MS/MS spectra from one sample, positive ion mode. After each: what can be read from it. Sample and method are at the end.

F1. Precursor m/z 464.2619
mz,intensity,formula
267.173,9,C19H23O+
295.169,23,
296.170,5,
313.179,100,C20H25O3+
314.182,27,
Assignment: C25H38NO7+; most likely C25H34O7 as [M+NH4]+. No structure assigned. Class: Prenol lipids. (p = 0.97). RT = 170 s

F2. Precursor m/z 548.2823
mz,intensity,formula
83.051,24,C5H7O+
265.158,21,C19H21O+
275.137,16,
283.168,31,C19H23O2+
293.151,30,C20H21O2+
311.163,100,C20H23O3+
312.166,26,
329.176,19,C20H25O4+
371.184,15,C22H27O5+
431.204,66,C24H31O7+
432.208,16,
433.221,18,C24H33O7+
471.237,55,C27H35O7+
472.239,15,
Assignment: C29H42NO9+; most likely C29H38O9 as [M+NH4]+. No structure assigned. (p = 0.97). RT = 172 s.
Chance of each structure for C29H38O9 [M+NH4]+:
- CC=C(C)C(=O)OC1C(OC(C)=O)C(C)=CC23OC2(CC(C)C3=O)C(=O)C(C)C(OC(C)=O)C2C1C2(C)C (0.14)
- other (0.86)

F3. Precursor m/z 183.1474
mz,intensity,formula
72.083,42,
156.137,100,C9H18NO+
157.141,9,
183.148,42,C10H19N2O+ (precursor)
Assignment: C10H19N2O+; most likely C10H18N2O as [M+H]+. No structure assigned. (p = 0.99). RT = 179 s.
Chance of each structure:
- N-(1-cyano-2-methylpropyl)-3-methylbutanamide, CC(C)CC(=O)NC(C#N)C(C)C as [M+H]+ (0.08)
- Valrocemide, CCCC(CCC)C(=O)NCC(N)=O as [M+H-H2O]+ (0.04)
- N-(1-cyano-2-methylpropyl)-2,2-dimethylpropanamide, CC(C)C(C#N)NC(=O)C(C)(C)C as [M+H]+ (0.04)
- other (0.84)

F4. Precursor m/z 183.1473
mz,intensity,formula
72.084,40,
156.138,100,C9H18NO+
157.142,5,
183.149,33,C10H19N2O+ (precursor)
Assignment: C10H19N2O+; most likely C10H18N2O as [M+H]+. No structure assigned. (p = 0.99). RT = 181 s.
Chance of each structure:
- N-(1-cyano-2-methylpropyl)-3-methylbutanamide, CC(C)CC(=O)NC(C#N)C(C)C as [M+H]+ (0.08)
- Valrocemide, CCCC(CCC)C(=O)NCC(N)=O as [M+H-H2O]+ (0.04)
- N-(1-cyano-2-methylpropyl)-2,2-dimethylpropanamide, CC(C)C(C#N)NC(=O)C(C)(C)C as [M+H]+ (0.04)
- other (0.84)

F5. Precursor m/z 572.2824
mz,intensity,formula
105.034,13,C7H5O+
149.096,10,C10H13O+
187.111,20,C13H15O+
189.128,8,C13H17O+
229.158,17,C16H21O+
267.173,20,C19H23O+
285.183,21,C19H25O2+
295.168,19,C20H23O2+
313.179,30,C20H25O3+
331.189,9,C20H27O4+
373.200,24,C22H29O5+
433.221,100,C24H33O7+
434.224,25,
495.233,10,C29H35O7+
Assignment: C31H42NO9+; most likely C31H38O9 as [M+NH4]+. No structure assigned. (p = 0.99). RT = 196 s

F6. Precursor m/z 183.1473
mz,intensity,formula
72.084,36,
156.138,100,C9H18NO+
157.143,6,
183.148,32,C10H19N2O+ (precursor)
Assignment: C10H19N2O+; most likely C10H18N2O as [M+H]+. No structure assigned. (p = 0.99). RT = 197 s.
Chance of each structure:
- N-(1-cyano-2-methylpropyl)-3-methylbutanamide, CC(C)CC(=O)NC(C#N)C(C)C as [M+H]+ (0.08)
- Valrocemide, CCCC(CCC)C(=O)NCC(N)=O as [M+H-H2O]+ (0.04)
- N-(1-cyano-2-methylpropyl)-2,2-dimethylpropanamide, CC(C)C(C#N)NC(=O)C(C)(C)C as [M+H]+ (0.04)
- other (0.84)

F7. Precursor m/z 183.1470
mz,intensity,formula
72.085,38,
156.138,100,C9H18NO+
157.143,7,
183.147,40,C10H19N2O+ (precursor)
Assignment: C10H19N2O+; most likely C10H18N2O as [M+H]+. No structure assigned. (p = 0.99). RT = 199 s.
Chance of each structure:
- N-(1-cyano-2-methylpropyl)-3-methylbutanamide, CC(C)CC(=O)NC(C#N)C(C)C as [M+H]+ (0.08)
- Valrocemide, CCCC(CCC)C(=O)NCC(N)=O as [M+H-H2O]+ (0.04)
- N-(1-cyano-2-methylpropyl)-2,2-dimethylpropanamide, CC(C)C(C#N)NC(=O)C(C)(C)C as [M+H]+ (0.04)
- other (0.84)

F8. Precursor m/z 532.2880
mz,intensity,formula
83.051,23,
229.121,17,C15H17O2+
255.134,24,
267.175,19,C19H23O+
277.159,15,C20H21O+
285.185,26,C19H25O2+
295.168,94,C20H23O2+
313.178,76,C20H25O3+
314.182,19,
355.187,78,C22H27O4+
356.193,21,
415.211,100,C24H31O6+
416.215,35,
455.243,28,C27H35O6+
Assignment: C29H42NO8+; most likely C29H38O8 as [M+NH4]+. No structure assigned. Class: Prenol lipids. (p = 0.98). RT = 201 s

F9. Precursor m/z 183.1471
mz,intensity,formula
72.084,48,
85.066,5,C5H9O+
156.138,100,C9H18NO+
157.141,10,
183.147,33,C10H19N2O+ (precursor)
Assignment: C10H19N2O+; most likely C10H18N2O as [M+H]+. No structure assigned. (p = 0.99). RT = 201 s.
Chance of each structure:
- N-(1-cyano-2-methylpropyl)-3-methylbutanamide, CC(C)CC(=O)NC(C#N)C(C)C as [M+H]+ (0.08)
- Valrocemide, CCCC(CCC)C(=O)NCC(N)=O as [M+H-H2O]+ (0.04)
- N-(1-cyano-2-methylpropyl)-2,2-dimethylpropanamide, CC(C)C(C#N)NC(=O)C(C)(C)C as [M+H]+ (0.04)
- other (0.84)

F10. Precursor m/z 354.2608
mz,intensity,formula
137.097,6,C9H13O+
165.090,9,C10H13O2+
182.117,40,C10H16NO2+
183.102,13,C10H15O3+
200.127,58,C10H18NO3+
201.131,5,
206.121,8,
224.127,36,C12H18NO3+
242.138,63,C12H20NO4+
243.140,8,
294.243,8,C18H32NO2+
312.252,81,C18H34NO3+
313.253,16,
354.261,100,C20H36NO4+ (precursor)
Assignment: Composition C20H36NO4+; not identified further. (p = 1.00). RT = 202 s

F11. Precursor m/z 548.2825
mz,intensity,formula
83.051,31,C5H7O+
255.139,13,C17H19O2+
265.158,11,C19H21O+
283.168,40,C19H23O2+
291.119,16,
293.152,20,C20H21O2+
295.166,11,C20H23O2+
311.164,57,C20H23O3+
329.173,31,C20H25O4+
371.185,14,C22H27O5+
431.205,100,C24H31O7+
432.208,26,
471.238,76,C27H35O7+
472.241,21,
Assignment: C29H42NO9+; most likely C29H38O9 as [M+NH4]+. No structure assigned. (p = 0.97). RT = 211 s.
Chance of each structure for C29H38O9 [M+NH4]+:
- CC=C(C)C(=O)OC1C(OC(C)=O)C(C)=CC23OC2(CC(C)C3=O)C(=O)C(C)C(OC(C)=O)C2C1C2(C)C (0.14)
- other (0.86)

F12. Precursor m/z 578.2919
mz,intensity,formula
247.148,12,C19H19+
265.158,31,C19H21O+
275.144,19,C20H19O+
283.169,9,C19H23O2+
293.153,100,C20H21O2+
294.156,21,
295.168,9,C20H23O2+
311.163,52,C20H23O3+
312.167,10,
325.177,8,C21H25O3+
353.174,61,C22H25O4+
354.178,15,
501.250,11,C28H37O8+
517.217,19,
Assignment: C30H44NO10+; most likely C30H40O10 as [M+NH4]+. No structure assigned. (p = 0.99). RT = 211 s

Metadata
Source given for the study: eudicotyledons
Acquired on: Maxis II q-TOF
Preparation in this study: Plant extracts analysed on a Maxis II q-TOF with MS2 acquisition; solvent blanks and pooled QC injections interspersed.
Study: Various plant parts
Repository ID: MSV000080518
